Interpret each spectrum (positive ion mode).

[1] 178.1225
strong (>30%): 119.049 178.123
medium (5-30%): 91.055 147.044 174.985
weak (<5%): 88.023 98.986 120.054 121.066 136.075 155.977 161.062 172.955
Ion formula C11H16NO+; adduct and structure open. Retention time: 1.0 min.
Fragment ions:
- 91.055 = C7H7+ loss of C4H9NO
- 119.049 = C8H7O+ loss of C3H9N
- 121.066 = C8H9O+ loss of C3H7N
- 136.075 = C8H10NO+ loss of C3H6
- 178.123 = precursor

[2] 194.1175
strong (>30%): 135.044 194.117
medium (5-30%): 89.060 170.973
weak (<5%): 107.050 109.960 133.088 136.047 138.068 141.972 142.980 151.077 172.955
Ion formula C11H16NO2+; adduct and structure open. Retention time: 1.1 min.
Fragment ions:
- 107.050 = C7H7O+ loss of C4H9NO
- 135.044 = C8H7O2+ loss of C3H9N
- 194.117 = precursor

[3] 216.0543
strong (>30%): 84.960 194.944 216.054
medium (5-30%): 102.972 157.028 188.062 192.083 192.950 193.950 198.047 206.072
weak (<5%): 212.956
Unassigned. Retention time: 1.1 min.

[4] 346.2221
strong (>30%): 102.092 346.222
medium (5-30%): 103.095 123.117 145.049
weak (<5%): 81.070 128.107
Ion C17H32NO6+, likely [M+H]+ of C17H31NO6; structure open. Retention time: 1.1 min.
Possible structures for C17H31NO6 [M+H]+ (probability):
- CC1(C)CC(OC(=O)CCC(=O)OCCO)CC(C)(C)N1CCO (in silico) (0.16)
- CC1(C)CC(OCCOC(=O)CCC(=O)O)CC(C)(C)N1CCO (in silico) (0.05)
- none of these (0.79)
Fragment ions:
- 81.070 = C6H9+
- 102.092 = C5H12NO+
- 128.107 = C7H14NO+
- 145.049 = C6H9O4+
- 346.222 = precursor

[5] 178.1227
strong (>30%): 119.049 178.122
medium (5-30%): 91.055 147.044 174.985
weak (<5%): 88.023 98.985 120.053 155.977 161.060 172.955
Ion formula C11H16NO+; adduct and structure open. Retention time: 1.1 min.
Fragment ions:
- 91.055 = C7H7+ loss of C4H9NO
- 119.049 = C8H7O+ loss of C3H9N
- 178.122 = precursor

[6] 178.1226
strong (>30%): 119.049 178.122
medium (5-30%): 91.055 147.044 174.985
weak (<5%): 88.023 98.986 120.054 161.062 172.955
Ion formula C11H16NO+; adduct and structure open. Retention time: 1.2 min.
Fragment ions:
- 91.055 = C7H7+ loss of C4H9NO
- 119.049 = C8H7O+ loss of C3H9N
- 178.122 = precursor

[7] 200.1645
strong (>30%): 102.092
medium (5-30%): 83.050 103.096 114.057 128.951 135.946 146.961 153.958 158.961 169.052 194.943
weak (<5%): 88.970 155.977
Ion formula C11H22NO2+; adduct and structure open. Retention time: 1.2 min.
Fragment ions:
- 83.050 = C5H7O+

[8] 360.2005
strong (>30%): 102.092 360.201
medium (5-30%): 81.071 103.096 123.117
Ion C17H30NO7+, likely [M+H]+ of C17H29NO7; structure open. Retention time: 1.2 min.
Possible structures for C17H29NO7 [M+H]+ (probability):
- CC1(C)CC(OC(=O)CC(CC(=O)O)C(=O)O)CC(C)(C)N1CCO (in silico) (0.13)
- none of these (0.87)
Fragment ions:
- 81.071 = C6H9+
- 102.092 = C5H12NO+
- 360.201 = precursor

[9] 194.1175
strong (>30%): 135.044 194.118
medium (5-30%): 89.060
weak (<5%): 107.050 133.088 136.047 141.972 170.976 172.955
Ion formula C11H16NO2+; adduct and structure open. Retention time: 1.2 min.
Fragment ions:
- 107.050 = C7H7O+ loss of C4H9NO
- 135.044 = C8H7O2+ loss of C3H9N
- 194.118 = precursor

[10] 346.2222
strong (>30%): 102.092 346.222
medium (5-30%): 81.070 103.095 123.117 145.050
Ion C17H32NO6+, likely [M+H]+ of C17H31NO6; structure open. Retention time: 1.3 min.
Possible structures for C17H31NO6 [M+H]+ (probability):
- CC1(C)CC(OC(=O)CCC(=O)OCCO)CC(C)(C)N1CCO (in silico) (0.16)
- CC1(C)CC(OCCOC(=O)CCC(=O)O)CC(C)(C)N1CCO (in silico) (0.05)
- none of these (0.79)
Fragment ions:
- 81.070 = C6H9+
- 102.092 = C5H12NO+
- 145.050 = C6H9O4+
- 346.222 = precursor

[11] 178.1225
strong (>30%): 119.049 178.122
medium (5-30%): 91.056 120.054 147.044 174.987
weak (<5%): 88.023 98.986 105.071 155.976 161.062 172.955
Ion formula C11H16NO+; adduct and structure open. Retention time: 1.3 min.
Fragment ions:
- 119.049 = C8H7O+ loss of C3H9N
- 178.122 = precursor

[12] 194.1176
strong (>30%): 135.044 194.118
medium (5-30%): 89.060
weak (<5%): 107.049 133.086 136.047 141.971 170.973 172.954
Ion formula C11H16NO2+; adduct and structure open. Retention time: 1.3 min.
Fragment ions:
- 107.049 = C7H7O+ loss of C4H9NO
- 135.044 = C8H7O2+ loss of C3H9N
- 194.118 = precursor

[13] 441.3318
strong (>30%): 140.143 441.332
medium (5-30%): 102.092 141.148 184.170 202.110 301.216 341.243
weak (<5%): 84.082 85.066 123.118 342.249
Ion C24H45N2O5+, likely [M+H]+ of C24H44N2O5; structure open. Retention time: 1.3 min.
Possible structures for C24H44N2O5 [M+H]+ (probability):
- CC1(C)CC(OC(=O)CCC(=O)OC2CC(C)(C)N(CCO)C(C)(C)C2)CC(C)(C)N1 (in silico) (0.12)
- none of these (0.88)
Fragment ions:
- 84.082 = C5H10N+
- 85.066 = C5H9O+
- 102.092 = C5H12NO+
- 140.143 = C9H18N+
- 184.170 = C11H22NO+
- 202.110 = C12H14N2O+•
- 441.332 = precursor

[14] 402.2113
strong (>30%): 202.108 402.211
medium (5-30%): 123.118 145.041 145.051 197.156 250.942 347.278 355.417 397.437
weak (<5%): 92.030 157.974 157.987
Unknown. Retention time: 1.4 min.

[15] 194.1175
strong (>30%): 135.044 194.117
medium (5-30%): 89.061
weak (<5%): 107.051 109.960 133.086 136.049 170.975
Ion formula C11H16NO2+; adduct and structure open. Retention time: 1.4 min.
Fragment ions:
- 135.044 = C8H7O2+ loss of C3H9N
- 194.117 = precursor

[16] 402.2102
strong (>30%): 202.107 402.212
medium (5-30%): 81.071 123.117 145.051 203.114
Ion C19H32NO8+, likely [M+H]+ of C19H31NO8; structure open. Retention time: 1.5 min.
Possible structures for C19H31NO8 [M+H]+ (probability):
- CC1(C)CC(OC(=O)CCC(=O)O)CC(C)(C)N1CCOC(=O)CCC(=O)O (in silico) (0.22)
- none of these (0.78)
Fragment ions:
- 81.071 = C6H9+
- 202.107 = C9H16NO4+
- 402.212 = precursor

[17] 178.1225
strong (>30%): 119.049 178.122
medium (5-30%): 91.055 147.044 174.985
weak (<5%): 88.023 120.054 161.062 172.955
Ion formula C11H16NO+; adduct and structure open. Retention time: 1.5 min.
Fragment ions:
- 91.055 = C7H7+ loss of C4H9NO
- 119.049 = C8H7O+ loss of C3H9N
- 178.122 = precursor

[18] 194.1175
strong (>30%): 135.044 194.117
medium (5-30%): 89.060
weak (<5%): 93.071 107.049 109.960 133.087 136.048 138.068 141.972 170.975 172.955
Ion formula C11H16NO2+; adduct and structure open. Retention time: 1.5 min.
Fragment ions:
- 93.071 = C7H9+
- 107.049 = C7H7O+ loss of C4H9NO
- 135.044 = C8H7O2+ loss of C3H9N
- 194.117 = precursor

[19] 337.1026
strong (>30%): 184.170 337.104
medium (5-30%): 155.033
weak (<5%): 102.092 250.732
No confident match or formula. Retention time: 1.5 min.

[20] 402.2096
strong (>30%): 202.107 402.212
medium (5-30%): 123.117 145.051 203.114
Ion C19H32NO8+, likely [M+H]+ of C19H31NO8; structure open. Class: Carboxylic acids and derivatives. Retention time: 1.5 min.
Possible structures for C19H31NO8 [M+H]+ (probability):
- CC1(C)CC(OC(=O)CCC(=O)O)CC(C)(C)N1CCOC(=O)CCC(=O)O (in silico) (0.22)
- none of these (0.78)
Fragment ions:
- 202.107 = C9H16NO4+
- 402.212 = precursor

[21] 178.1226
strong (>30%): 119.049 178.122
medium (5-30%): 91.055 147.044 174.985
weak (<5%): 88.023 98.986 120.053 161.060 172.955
Ion formula C11H16NO+; adduct and structure open. Retention time: 1.6 min.
Fragment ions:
- 91.055 = C7H7+ loss of C4H9NO
- 119.049 = C8H7O+ loss of C3H9N
- 178.122 = precursor

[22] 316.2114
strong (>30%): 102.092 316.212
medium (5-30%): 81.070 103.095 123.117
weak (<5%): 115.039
Ion C16H30NO5+, likely [M+H]+ of C16H29NO5; structure open. Class: Fatty Acyls. Retention time: 1.6 min.
Possible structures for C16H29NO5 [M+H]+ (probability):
- COC(=O)CCC(=O)OCCN1C(C)(C)CC(O)CC1(C)C (0.11)
- CC1(C)CC(OC(=O)CCCC(=O)O)CC(C)(C)N1CCO (in silico) (0.03)
- COC(=O)CCC(=O)OC1CC(C)(C)N(CCO)C(C)(C)C1 (in silico) (0.03)
- none of these (0.83)
Fragment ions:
- 81.070 = C6H9+
- 102.092 = C5H12NO+
- 115.039 = C5H7O3+
- 316.212 = precursor

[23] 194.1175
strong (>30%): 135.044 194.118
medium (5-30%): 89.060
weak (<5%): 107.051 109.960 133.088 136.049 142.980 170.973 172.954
Ion formula C11H16NO2+; adduct and structure open. Retention time: 1.6 min.
Fragment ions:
- 135.044 = C8H7O2+ loss of C3H9N
- 194.118 = precursor

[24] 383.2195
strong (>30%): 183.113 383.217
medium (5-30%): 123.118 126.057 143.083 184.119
No annotation. Retention time: 1.6 min.

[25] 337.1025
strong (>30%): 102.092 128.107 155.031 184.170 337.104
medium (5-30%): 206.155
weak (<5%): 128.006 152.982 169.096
Unassigned. Retention time: 1.7 min.

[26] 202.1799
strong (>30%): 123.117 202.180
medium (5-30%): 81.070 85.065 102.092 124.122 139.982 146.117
Formula C11H23NO2, ion [M+H]+. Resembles 4-Hydroxy-1-(2-hydroxyethyl)-2,2,6,6-tetramethylpiperidine (CC1(C)CC(O)CC(C)(C)N1CCO) but not peak for peak; possibly an isomer. Retention time: 1.7 min.
Fragment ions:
- 81.070 = C6H9+
- 85.065 = C5H9O+
- 102.092 = C5H12NO+
- 146.117 = C7H16NO2+ loss of C4H8
- 202.180 = precursor

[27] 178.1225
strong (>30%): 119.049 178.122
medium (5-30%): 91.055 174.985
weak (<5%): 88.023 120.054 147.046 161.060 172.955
Ion formula C11H16NO+; adduct and structure open. Retention time: 1.7 min.
Fragment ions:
- 91.055 = C7H7+ loss of C4H9NO
- 119.049 = C8H7O+ loss of C3H9N
- 178.122 = precursor

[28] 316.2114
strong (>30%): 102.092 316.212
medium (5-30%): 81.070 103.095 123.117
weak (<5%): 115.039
Ion C16H30NO5+, likely [M+H]+ of C16H29NO5; structure open. Retention time: 1.7 min.
Possible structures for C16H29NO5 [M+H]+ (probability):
- COC(=O)CCC(=O)OCCN1C(C)(C)CC(O)CC1(C)C (0.11)
- CC1(C)CC(OC(=O)CCCC(=O)O)CC(C)(C)N1CCO (in silico) (0.03)
- COC(=O)CCC(=O)OC1CC(C)(C)N(CCO)C(C)(C)C1 (in silico) (0.03)
- none of these (0.83)
Fragment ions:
- 81.070 = C6H9+
- 102.092 = C5H12NO+
- 115.039 = C5H7O3+
- 316.212 = precursor

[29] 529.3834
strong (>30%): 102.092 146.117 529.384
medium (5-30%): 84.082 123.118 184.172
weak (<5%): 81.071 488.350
Ion C28H53N2O7+, likely [M+H]+ of C28H52N2O7; structure open. Retention time: 1.7 min.
Fragment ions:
- 81.071 = C6H9+
- 84.082 = C5H10N+
- 102.092 = C5H12NO+
- 146.117 = C7H16NO2+
- 529.384 = precursor

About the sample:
Listed for the study as a whole: Homo sapiens, environmental samples
Acquired on: Orbitrap (Q-Exactive)
Preparation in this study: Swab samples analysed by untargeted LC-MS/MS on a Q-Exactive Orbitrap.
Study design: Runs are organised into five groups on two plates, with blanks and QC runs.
This injection: material: swab
MassIVE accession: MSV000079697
